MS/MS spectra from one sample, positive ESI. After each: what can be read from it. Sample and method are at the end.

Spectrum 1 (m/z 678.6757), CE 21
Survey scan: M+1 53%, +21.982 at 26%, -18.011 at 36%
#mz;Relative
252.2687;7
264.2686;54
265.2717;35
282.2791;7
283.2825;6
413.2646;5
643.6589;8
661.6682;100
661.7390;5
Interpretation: Cer 18:1;O2/26:0, C44H87NO3, [M+H]+; ceramide by its class-specific fragments. Double-bond positions are not determined. Retention time: 585 s.
Fragment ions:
m/z 252.2687 C17H34N+
m/z 264.2686 C18H34N+
m/z 282.2791 C18H36NO+

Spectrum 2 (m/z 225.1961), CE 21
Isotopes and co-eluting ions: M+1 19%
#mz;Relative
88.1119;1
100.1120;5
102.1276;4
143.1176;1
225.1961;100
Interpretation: C13H24N2O, seen as [M+H]+; assigned to Dicyclohexylurea, O=C(NC1CCCCC1)NC1CCCCC1. Class: Organic carbonic acids and derivatives. Confidence 0.92. Retention time: 586 s.
Candidates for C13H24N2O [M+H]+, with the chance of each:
Dicyclohexylurea, O=C(NC1CCCCC1)NC1CCCCC1 (0.92)
none of these (0.08)
Fragment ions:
m/z 88.1119 C5H14N+
m/z 100.1120 C6H14N+
m/z 102.1276 C6H16N+
m/z 143.1176 C7H15N2O+ (C6H10 lost)
m/z 225.1961 precursor

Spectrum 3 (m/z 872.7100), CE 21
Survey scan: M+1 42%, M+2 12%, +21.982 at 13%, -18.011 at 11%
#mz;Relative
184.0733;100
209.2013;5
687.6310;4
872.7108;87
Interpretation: [M+H]+ of PC 42:1, C50H98NO8P (rule-based lipid annotation). Retention time: 586 s.
Fragment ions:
m/z 184.0733 C5H15NO4P+
m/z 872.7108 precursor

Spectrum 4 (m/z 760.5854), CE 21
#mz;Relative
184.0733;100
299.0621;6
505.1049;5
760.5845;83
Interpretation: C42H83NO8P+; most likely C42H82NO8P as [M+H]+. No structure assigned. Class: Glycerophospholipids. Confidence 0.95. Retention time: 587 s.
Fragment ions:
m/z 184.0733 C5H15NO4P+
m/z 760.5845 precursor

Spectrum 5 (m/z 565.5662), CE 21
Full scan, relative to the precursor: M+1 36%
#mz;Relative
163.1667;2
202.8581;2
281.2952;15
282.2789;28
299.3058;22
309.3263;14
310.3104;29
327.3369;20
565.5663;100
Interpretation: The ion is C36H73N2O2+. Class: Fatty Acyls. Confidence 1.00. Retention time: 587 s.
Fragment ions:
m/z 281.2952 C18H37N2+
m/z 282.2789 C18H36NO+
m/z 299.3058 C18H39N2O+
m/z 309.3263 C20H41N2+
m/z 310.3104 C20H40NO+
m/z 327.3369 C20H43N2O+
m/z 565.5663 precursor

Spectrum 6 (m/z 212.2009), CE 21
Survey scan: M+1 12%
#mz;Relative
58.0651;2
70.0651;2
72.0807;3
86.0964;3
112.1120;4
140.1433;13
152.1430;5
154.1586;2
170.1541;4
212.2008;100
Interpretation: The ion is C13H26NO+. Confidence 0.99. Retention time: 588 s.
Fragment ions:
m/z 58.0651 C3H8N+
m/z 70.0651 C4H8N+
m/z 72.0807 C4H10N+
m/z 86.0964 C5H12N+
m/z 112.1120 C7H14N+
m/z 140.1433 C9H18N+ (C4H8O lost)
m/z 152.1430 C10H18N+ (C3H8O lost)
m/z 154.1586 C10H20N+ (C3H6O lost)
m/z 170.1541 C10H20NO+ (C3H6 lost)
m/z 212.2008 precursor

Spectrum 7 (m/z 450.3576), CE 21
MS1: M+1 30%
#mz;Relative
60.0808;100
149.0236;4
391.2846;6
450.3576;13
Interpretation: The ion is C27H48NO4+. Confidence 0.97. Retention time: 588 s.
Fragment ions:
m/z 60.0808 C3H10N+
m/z 149.0236 C8H5O3+
m/z 391.2846 C24H39O4+ (C3H9N lost)
m/z 450.3576 precursor

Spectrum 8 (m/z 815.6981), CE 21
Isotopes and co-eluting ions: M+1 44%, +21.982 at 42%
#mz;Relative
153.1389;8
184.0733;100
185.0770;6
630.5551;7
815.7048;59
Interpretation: [M+H]+ of SM 42:1;O2, C47H95N2O6P (rule-based lipid annotation). Retention time: 589 s.
Fragment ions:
m/z 153.1389 C9H17N2+
m/z 184.0733 C5H15NO4P+
m/z 815.7048 precursor

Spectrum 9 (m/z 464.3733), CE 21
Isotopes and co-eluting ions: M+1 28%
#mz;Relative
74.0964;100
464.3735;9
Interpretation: Best ion formula, uncertain: C28H50NO4+. Confidence 0.78. Retention time: 590 s.
Fragment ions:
m/z 74.0964 C4H12N+
m/z 464.3735 precursor

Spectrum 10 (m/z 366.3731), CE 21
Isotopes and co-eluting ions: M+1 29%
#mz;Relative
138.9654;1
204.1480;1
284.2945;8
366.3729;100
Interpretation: The ion is C24H48NO+. Confidence 0.98. Retention time: 591 s.
Candidates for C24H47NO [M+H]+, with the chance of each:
N-cyclohexyloctadecanamide, CCCCCCCCCCCCCCCCCC(=O)NC1CCCCC1 (0.11)
none of these (0.89)
Fragment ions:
m/z 284.2945 C18H38NO+ (C6H10 lost)
m/z 366.3729 precursor

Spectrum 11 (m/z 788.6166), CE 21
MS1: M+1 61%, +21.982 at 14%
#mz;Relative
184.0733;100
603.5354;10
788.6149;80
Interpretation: phosphatidylcholine; PC 36:1; C44H86NO8P; [M+H]+. Retention time: 592 s.
Fragment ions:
m/z 184.0733 C5H15NO4P+
m/z 603.5354 C39H71O4+
m/z 788.6149 precursor

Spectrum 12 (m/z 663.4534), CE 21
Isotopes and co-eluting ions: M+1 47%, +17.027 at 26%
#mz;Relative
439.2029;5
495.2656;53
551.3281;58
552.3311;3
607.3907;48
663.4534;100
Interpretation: Tris(2,4-di-tert-butylphenyl)phosphate, C42H63O4P, [M+H]+, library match (level 2). SMILES CC(C)(C)c1ccc(OP(=O)(Oc2ccc(C(C)(C)C)cc2C(C)(C)C)Oc2ccc(C(C)(C)C)cc2C(C)(C)C)c(C(C)(C)C)c1. Class: Organic acids and derivatives > Organic phosphoric acids and derivatives. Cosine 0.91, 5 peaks. Retention time: 594 s.
Fragment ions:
m/z 439.2029 C26H32O4P+
m/z 495.2656 C30H40O4P+
m/z 551.3281 C34H48O4P+
m/z 607.3907 C38H56O4P+ (C4H8 lost)
m/z 663.4534 precursor

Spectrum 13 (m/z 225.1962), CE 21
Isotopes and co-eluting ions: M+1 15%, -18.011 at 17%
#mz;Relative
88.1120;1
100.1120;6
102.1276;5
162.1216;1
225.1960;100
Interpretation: C13H24N2O, seen as [M+H]+; assigned to Dicyclohexylurea, O=C(NC1CCCCC1)NC1CCCCC1. Class: Organic carbonic acids and derivatives. Confidence 0.92. Retention time: 594 s.
Candidates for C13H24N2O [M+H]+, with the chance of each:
Dicyclohexylurea, O=C(NC1CCCCC1)NC1CCCCC1 (0.92)
none of these (0.08)
Fragment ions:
m/z 88.1120 C5H14N+
m/z 100.1120 C6H14N+
m/z 102.1276 C6H16N+
m/z 225.1960 precursor

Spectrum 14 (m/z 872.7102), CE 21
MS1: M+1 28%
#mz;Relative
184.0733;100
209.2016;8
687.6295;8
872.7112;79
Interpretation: Lipid: PC 42:1 (C50H98NO8P, [M+H]+). Retention time: 595 s.
Fragment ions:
m/z 184.0733 C5H15NO4P+
m/z 687.6295 C45H83O4+
m/z 872.7112 precursor

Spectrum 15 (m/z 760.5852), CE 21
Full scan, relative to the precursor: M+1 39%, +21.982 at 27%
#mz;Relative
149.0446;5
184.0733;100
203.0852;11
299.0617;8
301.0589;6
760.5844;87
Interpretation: Fragments are those of a phosphatidylcholine. Mass fits PC 34:1, C42H82NO8P, as [M+H]+. Retention time: 595 s.
Fragment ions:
m/z 149.0446 C5H9O5+
m/z 184.0733 C5H15NO4P+
m/z 203.0852 C16H11+
m/z 760.5844 precursor

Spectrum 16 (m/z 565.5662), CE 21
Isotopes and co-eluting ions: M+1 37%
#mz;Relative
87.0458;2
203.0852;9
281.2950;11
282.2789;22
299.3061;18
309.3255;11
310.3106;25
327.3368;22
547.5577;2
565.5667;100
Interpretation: The ion is C36H73N2O2+. Confidence 1.00. Retention time: 596 s.
Fragment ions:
m/z 281.2950 C18H37N2+
m/z 282.2789 C18H36NO+
m/z 299.3061 C18H39N2O+
m/z 309.3255 C20H41N2+
m/z 310.3106 C20H40NO+
m/z 327.3368 C20H43N2O+
m/z 565.5667 precursor

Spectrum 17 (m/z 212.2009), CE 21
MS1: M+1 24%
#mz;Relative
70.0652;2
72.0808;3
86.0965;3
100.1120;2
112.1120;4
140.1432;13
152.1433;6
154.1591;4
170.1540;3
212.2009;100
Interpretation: The ion is C13H26NO+. Confidence 0.99. Retention time: 596 s.
Fragment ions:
m/z 70.0652 C4H8N+
m/z 72.0808 C4H10N+
m/z 86.0965 C5H12N+
m/z 100.1120 C6H14N+
m/z 112.1120 C7H14N+
m/z 140.1432 C9H18N+ (C4H8O lost)
m/z 152.1433 C10H18N+ (C3H8O lost)
m/z 154.1591 C10H20N+ (C3H6O lost)
m/z 170.1540 C10H20NO+ (C3H6 lost)
m/z 212.2009 precursor

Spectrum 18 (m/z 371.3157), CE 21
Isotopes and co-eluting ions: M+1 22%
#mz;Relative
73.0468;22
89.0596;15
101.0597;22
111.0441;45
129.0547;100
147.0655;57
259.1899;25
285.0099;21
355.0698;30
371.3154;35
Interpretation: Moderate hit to Di(2-ethylhexyl) adipate, CCC(CCCC)COC(=O)CCCCC(=O)OCC(CC)CCCC; C22H42O4 as [M+H]+. The formula is firmer than the structure. Belongs to Fatty Acyls. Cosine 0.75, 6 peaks. Retention time: 596 s.
Fragment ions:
m/z 101.0597 C5H9O2+
m/z 111.0441 C6H7O2+
m/z 129.0547 C6H9O3+
m/z 147.0655 C6H11O4+
m/z 259.1899 C14H27O4+
m/z 371.3154 precursor

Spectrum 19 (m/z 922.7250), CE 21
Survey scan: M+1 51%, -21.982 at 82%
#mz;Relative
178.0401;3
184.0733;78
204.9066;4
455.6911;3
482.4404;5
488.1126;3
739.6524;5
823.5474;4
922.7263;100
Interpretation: Level 3: PC 46:4 | C54H100NO8P | [M+H]+. Retention time: 596 s.
Fragment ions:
m/z 184.0733 C5H15NO4P+
m/z 922.7263 precursor

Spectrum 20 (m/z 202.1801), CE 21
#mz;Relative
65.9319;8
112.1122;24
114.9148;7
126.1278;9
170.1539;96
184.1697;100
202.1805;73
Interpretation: C11H24NO2+; most likely C11H23NO2 as [M+H]+. No structure assigned. Confidence 0.97. Retention time: 597 s.
Candidates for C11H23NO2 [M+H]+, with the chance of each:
11-aminoundecanoicacid, NCCCCCCCCCCC(=O)O (0.11)
none of these (0.89)
Fragment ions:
m/z 112.1122 C7H14N+ (C4H10O2 lost)
m/z 126.1278 C8H16N+ (C3H8O2 lost)
m/z 170.1539 C10H20NO+ (CH4O lost)
m/z 184.1697 C11H22NO+ (H2O lost)
m/z 202.1805 precursor

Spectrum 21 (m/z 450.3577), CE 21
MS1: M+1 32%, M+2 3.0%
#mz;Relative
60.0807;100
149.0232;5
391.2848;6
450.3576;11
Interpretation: The ion is C27H48NO4+. Confidence 0.97. Retention time: 597 s.
Fragment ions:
m/z 60.0807 C3H10N+
m/z 149.0232 C8H5O3+
m/z 391.2848 C24H39O4+ (C3H9N lost)
m/z 450.3576 precursor

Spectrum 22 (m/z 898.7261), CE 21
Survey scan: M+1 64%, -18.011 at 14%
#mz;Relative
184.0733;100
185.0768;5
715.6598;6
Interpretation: PC 44:2, C52H100NO8P, [M+H]+; phosphatidylcholine by its class-specific fragments. Retention time: 598 s.
Fragment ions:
m/z 184.0733 C5H15NO4P+
m/z 715.6598 C47H87O4+

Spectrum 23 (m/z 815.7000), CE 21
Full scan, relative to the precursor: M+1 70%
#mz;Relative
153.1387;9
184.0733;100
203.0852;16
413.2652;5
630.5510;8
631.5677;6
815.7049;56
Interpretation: Fragments are those of a sphingomyelin. Mass fits SM 42:1;O2, C47H95N2O6P, as [M+H]+. Retention time: 598 s.
Fragment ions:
m/z 153.1387 C9H17N2+
m/z 184.0733 C5H15NO4P+
m/z 203.0852 C16H11+
m/z 815.7049 precursor

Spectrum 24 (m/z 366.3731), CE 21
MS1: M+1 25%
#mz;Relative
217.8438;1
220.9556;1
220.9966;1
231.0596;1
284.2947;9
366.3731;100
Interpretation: The ion is C24H48NO+. Confidence 0.94. Retention time: 599 s.
Fragment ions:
m/z 284.2947 C18H38NO+ (C6H10 lost)
m/z 366.3731 precursor

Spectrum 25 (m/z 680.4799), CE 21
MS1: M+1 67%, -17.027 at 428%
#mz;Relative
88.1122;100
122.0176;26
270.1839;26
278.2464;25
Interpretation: The ion is C42H67NO4P+. This ion alone may not settle the call. Confidence 0.92. Retention time: 599 s.

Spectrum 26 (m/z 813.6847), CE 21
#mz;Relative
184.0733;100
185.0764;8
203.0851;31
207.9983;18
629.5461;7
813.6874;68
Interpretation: Fragments are those of a sphingomyelin. Mass fits SM 42:2;O2, C47H93N2O6P, as [M+H]+. Retention time: 601 s.
Fragment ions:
m/z 184.0733 C5H15NO4P+
m/z 203.0851 C16H11+
m/z 813.6874 precursor

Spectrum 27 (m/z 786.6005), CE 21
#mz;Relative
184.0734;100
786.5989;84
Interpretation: phosphatidylcholine; PC 36:2; C44H84NO8P; [M+H]+. Retention time: 601 s.
Fragment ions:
m/z 184.0734 C5H15NO4P+
m/z 786.5989 precursor

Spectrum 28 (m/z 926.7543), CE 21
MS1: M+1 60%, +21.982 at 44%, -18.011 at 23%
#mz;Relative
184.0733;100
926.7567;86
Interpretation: phosphatidylcholine; PC 46:2; C54H104NO8P; [M+H]+. Retention time: 602 s.
Fragment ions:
m/z 184.0733 C5H15NO4P+
m/z 926.7567 precursor

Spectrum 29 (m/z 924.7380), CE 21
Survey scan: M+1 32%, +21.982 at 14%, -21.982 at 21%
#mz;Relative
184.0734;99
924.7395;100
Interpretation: Level 3: PC 46:3 | C54H102NO8P | [M+H]+. Retention time: 602 s.
Fragment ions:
m/z 184.0734 C5H15NO4P+
m/z 924.7395 precursor

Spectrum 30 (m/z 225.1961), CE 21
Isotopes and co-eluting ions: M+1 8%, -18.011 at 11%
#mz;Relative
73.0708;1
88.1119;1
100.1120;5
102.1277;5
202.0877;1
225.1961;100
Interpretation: C13H24N2O, seen as [M+H]+; assigned to Dicyclohexylurea, O=C(NC1CCCCC1)NC1CCCCC1. Class: Organic carbonic acids and derivatives. Confidence 0.92. Retention time: 603 s.
Candidates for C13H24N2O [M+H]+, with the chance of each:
Dicyclohexylurea, O=C(NC1CCCCC1)NC1CCCCC1 (0.92)
none of these (0.08)
Fragment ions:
m/z 88.1119 C5H14N+
m/z 100.1120 C6H14N+
m/z 102.1277 C6H16N+
m/z 225.1961 precursor

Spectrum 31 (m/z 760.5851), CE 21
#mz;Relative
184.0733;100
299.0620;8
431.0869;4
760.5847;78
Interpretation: C42H83NO8P+; most likely C42H82NO8P as [M+H]+. No structure assigned. Class: Glycerophospholipids. Confidence 0.95. Retention time: 604 s.
Fragment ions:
m/z 184.0733 C5H15NO4P+
m/z 760.5847 precursor

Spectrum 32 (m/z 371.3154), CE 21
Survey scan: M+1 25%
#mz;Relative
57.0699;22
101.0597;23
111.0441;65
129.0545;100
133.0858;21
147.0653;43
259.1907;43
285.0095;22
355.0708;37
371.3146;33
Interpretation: Level 3: C22H42O4 | [M+H]+ | Di(2-ethylhexyl) adipate or isomer | CCCCC(CC)COC(=O)CCCCC(=O)OCC(CC)CCCC. Compound class: Lipids and lipid-like molecules / Fatty Acyls. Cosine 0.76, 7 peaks. Retention time: 605 s.
Fragment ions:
m/z 57.0699 C4H9+
m/z 101.0597 C5H9O2+
m/z 111.0441 C6H7O2+
m/z 129.0545 C6H9O3+
m/z 147.0653 C6H11O4+
m/z 259.1907 C14H27O4+
m/z 371.3146 precursor

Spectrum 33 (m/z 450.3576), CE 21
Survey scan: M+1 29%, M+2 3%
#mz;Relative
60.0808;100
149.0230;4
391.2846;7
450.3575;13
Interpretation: The ion is C27H48NO4+. Confidence 0.97. Retention time: 606 s.
Fragment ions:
m/z 60.0808 C3H10N+
m/z 149.0230 C8H5O3+
m/z 391.2846 C24H39O4+ (C3H9N lost)
m/z 450.3575 precursor

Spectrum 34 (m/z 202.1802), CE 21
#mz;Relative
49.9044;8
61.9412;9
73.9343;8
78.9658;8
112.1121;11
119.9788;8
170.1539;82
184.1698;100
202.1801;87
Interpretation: C11H24NO2+; most likely C11H23NO2 as [M+H]+. No structure assigned. Confidence 0.95. Retention time: 606 s.
Candidates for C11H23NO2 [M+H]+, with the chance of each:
11-aminoundecanoicacid, NCCCCCCCCCCC(=O)O (0.11)
none of these (0.89)
Fragment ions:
m/z 112.1121 C7H14N+ (C4H10O2 lost)
m/z 170.1539 C10H20NO+ (CH4O lost)
m/z 184.1698 C11H22NO+ (H2O lost)
m/z 202.1801 precursor

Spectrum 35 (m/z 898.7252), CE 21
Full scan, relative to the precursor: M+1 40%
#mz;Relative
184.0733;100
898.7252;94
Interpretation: PC 44:2, C52H100NO8P, [M+H]+; phosphatidylcholine by its class-specific fragments. Retention time: 607 s.
Fragment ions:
m/z 184.0733 C5H15NO4P+
m/z 898.7252 precursor

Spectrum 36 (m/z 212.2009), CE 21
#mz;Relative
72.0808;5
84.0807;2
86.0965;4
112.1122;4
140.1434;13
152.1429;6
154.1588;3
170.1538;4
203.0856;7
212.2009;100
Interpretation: The ion is C13H26NO+. Confidence 0.99. Retention time: 607 s.
Fragment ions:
m/z 72.0808 C4H10N+
m/z 84.0807 C5H10N+
m/z 86.0965 C5H12N+
m/z 112.1122 C7H14N+
m/z 140.1434 C9H18N+ (C4H8O lost)
m/z 152.1429 C10H18N+ (C3H8O lost)
m/z 154.1588 C10H20N+ (C3H6O lost)
m/z 170.1538 C10H20NO+ (C3H6 lost)
m/z 212.2009 precursor

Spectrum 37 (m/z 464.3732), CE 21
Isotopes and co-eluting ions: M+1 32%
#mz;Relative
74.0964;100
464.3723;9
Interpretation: Best ion formula, uncertain: C28H50NO4+. Confidence 0.78. Retention time: 608 s.
Fragment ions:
m/z 74.0964 C4H12N+
m/z 464.3723 precursor

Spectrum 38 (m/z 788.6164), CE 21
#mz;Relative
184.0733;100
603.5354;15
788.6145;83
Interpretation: Lipid: PC 36:1 (C44H86NO8P, [M+H]+). Only the total of carbons and double bonds is known. Retention time: 610 s.
Fragment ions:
m/z 184.0733 C5H15NO4P+
m/z 603.5354 C39H71O4+
m/z 788.6145 precursor

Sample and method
Sample origin: Homo sapiens; human cytomegalovirus
MS platform: Thermo Orbitrap Exploris 240
Preparation in this study: Cells scraped in cold 50% methanol, two chloroform extractions, dried under nitrogen, resuspended in chloroform:methanol:isopropanol 1:1:1. Reversed-phase Kinetex C18 LC, Orbitrap Exploris 240, positive mode.
Sample: method: positive mode, reversed phase C18; time: 72 hours post infection; treatment: HCMV infection with phosphonoacetic acid; material: cultured primary fibroblast cells; dose: 100 ug/mL; strain: primary human foreskin fibroblasts (HFF)
Dataset: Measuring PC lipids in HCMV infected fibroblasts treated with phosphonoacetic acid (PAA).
